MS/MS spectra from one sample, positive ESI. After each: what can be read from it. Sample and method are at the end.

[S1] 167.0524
104.0620   100 = C8H8+•;
167.0525   75 = C9H11OS+ (precursor);
91.0542   59 = C7H7+ loss of C2H4OS;
119.0491   44 = C8H7O+ loss of CH4S;
120.0569   16 = C8H8O+•;
107.0854   4;
78.0465   4;
152.0290   2;
116.0620   2;
103.0542   2;
149.0419   2;
121.1011   2;
85.0649   2;
109.0648   2;
124.0340   1;
137.0419   1;
93.0699   1;
149.0962   1
Call: The ion is C9H11OS+. Likely class: Benzene and substituted derivatives. Estimated probability 1.00. Retention time: 3.3 min.

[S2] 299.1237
98.0601   100 = C5H8NO+;
156.0656   46 = C7H10NO3+ loss of C6H9NO3;
122.0601   30 = C7H8NO+ loss of C6H11NO5;
164.0707   28 = C9H10NO2+ loss of C4H9NO4;
182.0813   26 = C9H12NO3+ loss of C4H7NO3;
128.0707   22 = C6H10NO2+ loss of C7H9NO4;
103.0390   18 = C4H7O3+ loss of C9H12N2O3;
136.0758   11 = C8H10NO+ loss of C5H9NO5;
104.0424   10;
116.0707   9 = C5H10NO2+ loss of C8H9NO4;
281.1140   8 = C13H17N2O5+ loss of H2O;
110.0601   7 = C6H8NO+ loss of C7H11NO5;
207.1141   4;
82.0653   3;
210.0764   3;
124.0758   3;
84.0446   2;
235.1079   2
Call: The ion is C13H19N2O6+. Estimated probability 1.00. Retention time: 3.3 min.

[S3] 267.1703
267.1705   100 = C14H23N2O3+ (precursor);
231.1496   47 = C14H19N2O+ loss of 2 H2O;
249.1598   42 = C14H21N2O2+ loss of H2O;
203.1547   21 = C13H19N2+ loss of CH2O2 + H2O;
249.1234   7;
221.1649   6 = C13H21N2O+ loss of CH2O2;
135.0111   5;
209.1174   4 = C12H17O3+ loss of C2H6N2;
250.1073   3;
222.1125   2 = C12H16NO3+ loss of C2H7N;
204.1022   2 = C12H14NO2+ loss of C2H9NO;
161.0965   2 = C11H13O+ loss of C3H10N2O2;
203.1056   2;
107.0856   2 = C8H11+ loss of C6H12N2O3;
221.1293   2;
119.0857   2;
105.0700   2;
189.0905   2
Call: C14H23N2O3+; most likely C14H22N2O3 as [M+H]+. No structure assigned. Estimated probability 0.87. Retention time: 3.3 min.

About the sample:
Source given for the study: environmental samples
Mass spectrometer: Q Exactive
Study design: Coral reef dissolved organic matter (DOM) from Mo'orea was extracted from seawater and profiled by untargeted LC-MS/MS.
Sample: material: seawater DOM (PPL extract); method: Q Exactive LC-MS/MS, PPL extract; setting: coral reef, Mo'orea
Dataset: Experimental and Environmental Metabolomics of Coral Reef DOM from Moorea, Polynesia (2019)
